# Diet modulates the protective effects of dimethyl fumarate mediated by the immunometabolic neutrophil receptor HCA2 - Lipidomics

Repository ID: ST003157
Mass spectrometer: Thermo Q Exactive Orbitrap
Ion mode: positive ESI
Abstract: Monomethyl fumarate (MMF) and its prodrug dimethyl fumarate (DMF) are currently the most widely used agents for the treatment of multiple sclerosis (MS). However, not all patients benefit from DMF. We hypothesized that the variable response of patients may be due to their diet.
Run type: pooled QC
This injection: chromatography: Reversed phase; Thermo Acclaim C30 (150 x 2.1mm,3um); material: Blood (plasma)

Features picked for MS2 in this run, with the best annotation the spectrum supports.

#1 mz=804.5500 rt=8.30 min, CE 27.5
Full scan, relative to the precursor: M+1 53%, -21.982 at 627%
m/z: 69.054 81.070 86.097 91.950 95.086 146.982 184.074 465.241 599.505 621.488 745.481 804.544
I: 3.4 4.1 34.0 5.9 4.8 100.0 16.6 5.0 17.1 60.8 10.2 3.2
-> The ion is C44H80NNaO8P+. Likely class: Glycerophospholipids.
Peaks: 804.544 = precursor; 745.481 = C41H71NaO8P+; 146.982 = C2H5NaO4P+; 95.086 = C7H11+; 86.097 = C5H12N+; 81.070 = C6H9+

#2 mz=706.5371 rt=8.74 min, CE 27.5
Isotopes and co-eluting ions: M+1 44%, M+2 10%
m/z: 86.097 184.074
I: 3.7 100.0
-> Lipid PC 30:0 (C38H76NO8P, [M+H]+); chains and positions are not fixed.
Peaks: 184.074 = C5H15NO4P+

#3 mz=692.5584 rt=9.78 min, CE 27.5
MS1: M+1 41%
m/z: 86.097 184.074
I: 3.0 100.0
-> [M+H]+ of PC O-30:0, C38H78NO7P (rule-based lipid annotation).
Peaks: 184.074 = C5H15NO4P+

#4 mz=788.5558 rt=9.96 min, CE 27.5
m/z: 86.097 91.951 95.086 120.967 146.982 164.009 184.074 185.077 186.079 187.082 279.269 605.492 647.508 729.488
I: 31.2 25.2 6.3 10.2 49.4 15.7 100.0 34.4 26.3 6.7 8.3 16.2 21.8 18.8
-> The ion is C44H80NNaO7P+. Likely class: Glycerophospholipids.
Peaks: 729.488 = C41H71NaO7P+; 279.269 = C19H35O+; 164.009 = C2H8NNaO4P+; 146.982 = C2H5NaO4P+; 95.086 = C7H11+; 86.097 = C5H12N+

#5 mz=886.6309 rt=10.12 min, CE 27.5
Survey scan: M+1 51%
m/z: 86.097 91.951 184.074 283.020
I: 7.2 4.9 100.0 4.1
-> phosphatidylcholine; PC 44:8; C52H88NO8P; [M+H]+.
Peaks: 184.074 = C5H15NO4P+; 86.097 = C5H12N+

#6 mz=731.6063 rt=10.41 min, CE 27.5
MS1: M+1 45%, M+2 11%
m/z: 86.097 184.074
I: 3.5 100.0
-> The ion is C41H84N2O6P+. Likely class: Sphingolipids.
Peaks: 184.074 = C5H15NO4P+

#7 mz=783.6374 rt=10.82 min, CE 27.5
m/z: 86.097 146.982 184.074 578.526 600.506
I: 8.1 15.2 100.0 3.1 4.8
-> Likely formula C45H87N2O6P ([M+H]+, ion C45H88N2O6P+).
Peaks: 184.074 = C5H15NO4P+; 86.097 = C5H12N+

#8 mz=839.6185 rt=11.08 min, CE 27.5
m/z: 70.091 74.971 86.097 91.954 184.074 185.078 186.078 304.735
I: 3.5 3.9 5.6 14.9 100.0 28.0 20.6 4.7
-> No annotation.

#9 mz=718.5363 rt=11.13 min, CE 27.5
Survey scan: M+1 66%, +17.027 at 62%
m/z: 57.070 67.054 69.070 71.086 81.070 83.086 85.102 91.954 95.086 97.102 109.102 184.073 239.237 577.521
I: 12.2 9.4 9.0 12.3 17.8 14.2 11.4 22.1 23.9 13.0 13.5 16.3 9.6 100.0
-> The ion is C39H77NO8P+. Likely class: Glycerophospholipids.
Peaks: 577.521 = C37H69O4+; 239.237 = C16H31O+; 184.073 = C5H15NO4P+; 109.102 = C8H13+; 97.102 = C7H13+; 95.086 = C7H11+; 85.102 = C6H13+; 83.086 = C6H11+; 81.070 = C6H9+; 71.086 = C5H11+; 69.070 = C5H9+; 67.054 = C5H7+; 57.070 = C4H9+

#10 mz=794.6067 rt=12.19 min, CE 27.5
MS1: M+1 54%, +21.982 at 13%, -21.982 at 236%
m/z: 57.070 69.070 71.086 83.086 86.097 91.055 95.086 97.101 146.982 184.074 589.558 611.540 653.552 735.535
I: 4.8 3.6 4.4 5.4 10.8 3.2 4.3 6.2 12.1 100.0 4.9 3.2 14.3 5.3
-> The ion is C44H86NNaO7P+. Likely class: Glycerophospholipids. This ion alone may not settle the call.
Peaks: 735.535 = C41H77NaO7P+; 146.982 = C2H5NaO4P+; 97.101 = C7H13+; 95.086 = C7H11+; 86.097 = C5H12N+; 83.086 = C6H11+; 71.086 = C5H11+; 57.070 = C4H9+

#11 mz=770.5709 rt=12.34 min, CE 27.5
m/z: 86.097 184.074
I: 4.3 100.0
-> Tentative composition C43H81NO8P+.
Peaks: 184.074 = C5H15NO4P+; 86.097 = C5H12N+

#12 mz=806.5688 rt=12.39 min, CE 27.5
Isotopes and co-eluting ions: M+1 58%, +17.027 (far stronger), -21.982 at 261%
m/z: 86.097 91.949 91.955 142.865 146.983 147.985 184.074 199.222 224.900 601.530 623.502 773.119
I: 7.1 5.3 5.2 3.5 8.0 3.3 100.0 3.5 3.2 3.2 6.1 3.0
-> Lipid PC 38:6 (C46H80NO8P, [M+H]+); chains and positions are not fixed.
Peaks: 184.074 = C5H15NO4P+; 86.097 = C5H12N+

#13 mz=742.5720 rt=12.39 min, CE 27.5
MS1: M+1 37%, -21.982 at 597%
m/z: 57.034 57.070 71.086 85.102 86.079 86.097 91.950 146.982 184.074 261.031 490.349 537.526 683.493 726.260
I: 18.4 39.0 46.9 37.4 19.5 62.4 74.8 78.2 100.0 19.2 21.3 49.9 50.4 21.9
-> The ion is C40H82NNaO7P+. Likely class: Glycerophospholipids. This ion alone may not settle the call.
Peaks: 537.526 = C35H69O3+; 146.982 = C2H5NaO4P+; 86.097 = C5H12N+; 85.102 = C6H13+; 71.086 = C5H11+; 57.070 = C4H9+; 57.034 = C3H5O+

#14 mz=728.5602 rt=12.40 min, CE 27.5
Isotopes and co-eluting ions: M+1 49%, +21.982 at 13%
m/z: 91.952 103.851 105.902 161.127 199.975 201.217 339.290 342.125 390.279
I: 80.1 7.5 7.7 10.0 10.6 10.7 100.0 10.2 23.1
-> Likely formula C41H78NO7P ([M+H]+, ion C41H79NO7P+).
Peaks: 339.290 = C21H39O3+

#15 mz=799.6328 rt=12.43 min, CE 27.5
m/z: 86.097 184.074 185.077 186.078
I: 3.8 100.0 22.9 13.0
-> Unassigned.

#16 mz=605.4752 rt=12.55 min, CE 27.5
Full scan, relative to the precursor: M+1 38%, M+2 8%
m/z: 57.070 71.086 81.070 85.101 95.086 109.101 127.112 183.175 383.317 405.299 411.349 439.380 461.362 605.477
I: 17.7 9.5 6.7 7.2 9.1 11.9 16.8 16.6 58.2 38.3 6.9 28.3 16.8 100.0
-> Likely formula C35H66O6 ([M+Na]+, ion C35H66NaO6+).
Peaks: 605.477 = precursor; 461.362 = C27H50NaO4+; 405.299 = C23H42NaO4+; 183.175 = C12H23O+; 127.112 = C8H15O+; 109.101 = C8H13+; 95.086 = C7H11+; 85.101 = C6H13+; 81.070 = C6H9+; 71.086 = C5H11+; 57.070 = C4H9+

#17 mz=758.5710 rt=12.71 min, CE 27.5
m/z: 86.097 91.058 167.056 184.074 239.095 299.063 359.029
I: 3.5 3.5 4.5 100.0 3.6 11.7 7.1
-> Likely formula C42H80NO8P ([M+H]+, ion C42H81NO8P+).
Peaks: 184.074 = C5H15NO4P+

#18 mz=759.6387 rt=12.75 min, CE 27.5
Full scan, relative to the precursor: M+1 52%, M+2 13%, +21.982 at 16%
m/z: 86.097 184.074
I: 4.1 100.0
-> Likely formula C43H87N2O6P ([M+H]+, ion C43H88N2O6P+). Likely class: Sphingolipids.
Peaks: 184.074 = C5H15NO4P+; 86.097 = C5H12N+

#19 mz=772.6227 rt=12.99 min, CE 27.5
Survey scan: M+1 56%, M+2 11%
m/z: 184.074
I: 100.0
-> Likely formula C44H86NO7P ([M+H]+, ion C44H87NO7P+).
Peaks: 184.074 = C5H15NO4P+

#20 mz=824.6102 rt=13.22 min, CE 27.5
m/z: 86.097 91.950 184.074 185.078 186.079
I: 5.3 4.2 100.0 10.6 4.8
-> The ion is C45H88NNaO8P+. Likely class: Glycerophospholipids. This ion alone may not settle the call.
Peaks: 86.097 = C5H12N+

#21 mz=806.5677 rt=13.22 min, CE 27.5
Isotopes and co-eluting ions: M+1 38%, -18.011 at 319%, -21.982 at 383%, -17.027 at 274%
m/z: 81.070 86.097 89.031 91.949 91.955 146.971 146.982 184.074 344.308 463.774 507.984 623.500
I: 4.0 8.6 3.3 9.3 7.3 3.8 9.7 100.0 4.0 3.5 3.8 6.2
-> Lipid PC 38:6 (C46H80NO8P, [M+H]+); chains and positions are not fixed.
Peaks: 184.074 = C5H15NO4P+; 86.097 = C5H12N+; 81.070 = C6H9+

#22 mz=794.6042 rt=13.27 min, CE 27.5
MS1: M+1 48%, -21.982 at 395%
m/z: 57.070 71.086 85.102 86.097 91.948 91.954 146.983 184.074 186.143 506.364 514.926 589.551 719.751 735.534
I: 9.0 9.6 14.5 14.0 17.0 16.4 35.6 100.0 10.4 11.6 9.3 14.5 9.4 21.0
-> Lipid PC O-38:5 (C46H84NO7P, [M+H]+); chains and positions are not fixed.
Peaks: 735.534 = C43H76O7P+; 506.364 = C26H53NO6P+; 184.074 = C5H15NO4P+; 86.097 = C5H12N+; 85.102 = C6H13+; 71.086 = C5H11+; 57.070 = C4H9+

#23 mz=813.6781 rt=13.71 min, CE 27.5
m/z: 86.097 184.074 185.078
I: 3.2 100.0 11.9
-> Likely formula C47H93N2O6P ([M+H]+, ion C47H94N2O6P+). Likely class: Sphingolipids.
Peaks: 184.074 = C5H15NO4P+

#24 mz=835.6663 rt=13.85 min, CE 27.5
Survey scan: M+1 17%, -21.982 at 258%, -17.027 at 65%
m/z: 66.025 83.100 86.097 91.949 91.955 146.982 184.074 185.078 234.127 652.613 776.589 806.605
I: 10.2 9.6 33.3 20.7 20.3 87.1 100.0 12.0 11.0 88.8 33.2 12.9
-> The ion is C47H93N2NaO6P+. Likely class: Sphingolipids.
Peaks: 776.589 = C44H84NNaO6P+; 146.982 = C2H5NaO4P+; 86.097 = C5H12N+

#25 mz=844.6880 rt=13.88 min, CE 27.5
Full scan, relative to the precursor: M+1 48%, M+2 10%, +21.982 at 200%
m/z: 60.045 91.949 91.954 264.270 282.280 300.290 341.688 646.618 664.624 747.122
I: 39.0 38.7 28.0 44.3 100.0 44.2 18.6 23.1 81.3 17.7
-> Likely formula C48H93NO10 ([M+H]+, ion C48H94NO10+). Likely class: Sphingolipids.
Peaks: 664.624 = C42H82NO4+; 646.618 = C42H80NO3+; 300.290 = C18H38NO2+; 282.280 = C18H36NO+; 264.270 = C18H34N+; 60.045 = C2H6NO+

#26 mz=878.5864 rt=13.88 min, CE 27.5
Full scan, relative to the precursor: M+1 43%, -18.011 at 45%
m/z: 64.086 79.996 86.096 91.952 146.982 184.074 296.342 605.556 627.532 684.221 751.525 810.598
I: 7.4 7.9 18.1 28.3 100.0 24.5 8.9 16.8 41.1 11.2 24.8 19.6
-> No confident match or formula.

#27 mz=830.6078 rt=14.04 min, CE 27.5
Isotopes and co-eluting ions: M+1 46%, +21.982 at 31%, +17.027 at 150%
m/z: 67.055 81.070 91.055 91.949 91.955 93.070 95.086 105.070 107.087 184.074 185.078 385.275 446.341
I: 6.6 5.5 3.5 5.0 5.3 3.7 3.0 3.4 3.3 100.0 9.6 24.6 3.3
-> The ion is C49H85NO7P+. Likely class: Glycerophospholipids.
Peaks: 184.074 = C5H15NO4P+; 81.070 = C6H9+; 67.055 = C5H7+

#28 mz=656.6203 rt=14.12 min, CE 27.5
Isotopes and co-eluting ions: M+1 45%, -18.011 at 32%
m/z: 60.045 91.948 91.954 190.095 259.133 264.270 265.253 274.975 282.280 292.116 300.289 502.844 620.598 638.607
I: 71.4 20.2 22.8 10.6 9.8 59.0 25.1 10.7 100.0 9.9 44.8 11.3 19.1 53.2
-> The ion is C40H82NO5+.
Peaks: 638.607 = C40H80NO4+; 620.598 = C40H78NO3+; 300.289 = C18H38NO2+; 282.280 = C18H36NO+; 265.253 = C18H33O+; 264.270 = C18H34N+; 60.045 = C2H6NO+

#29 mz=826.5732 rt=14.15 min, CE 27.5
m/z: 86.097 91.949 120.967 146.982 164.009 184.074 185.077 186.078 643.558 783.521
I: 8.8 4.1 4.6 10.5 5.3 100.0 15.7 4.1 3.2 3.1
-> The ion is C47H82NNaO7P+. Likely class: Glycerophospholipids. This ion alone may not settle the call.
Peaks: 164.009 = C2H8NNaO4P+; 146.982 = C2H5NaO4P+; 86.097 = C5H12N+

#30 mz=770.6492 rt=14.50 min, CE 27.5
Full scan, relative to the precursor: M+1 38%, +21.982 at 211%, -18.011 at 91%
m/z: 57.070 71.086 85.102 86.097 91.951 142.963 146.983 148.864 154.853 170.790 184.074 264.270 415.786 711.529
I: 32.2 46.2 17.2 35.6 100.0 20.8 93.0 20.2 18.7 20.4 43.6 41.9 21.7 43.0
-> hexosylceramide; HexCer 18:1;O2/21:0; C45H87NO8; [M+H]+.
Peaks: 264.270 = C18H34N+; 85.102 = C6H13+; 71.086 = C5H11+; 57.070 = C4H9+
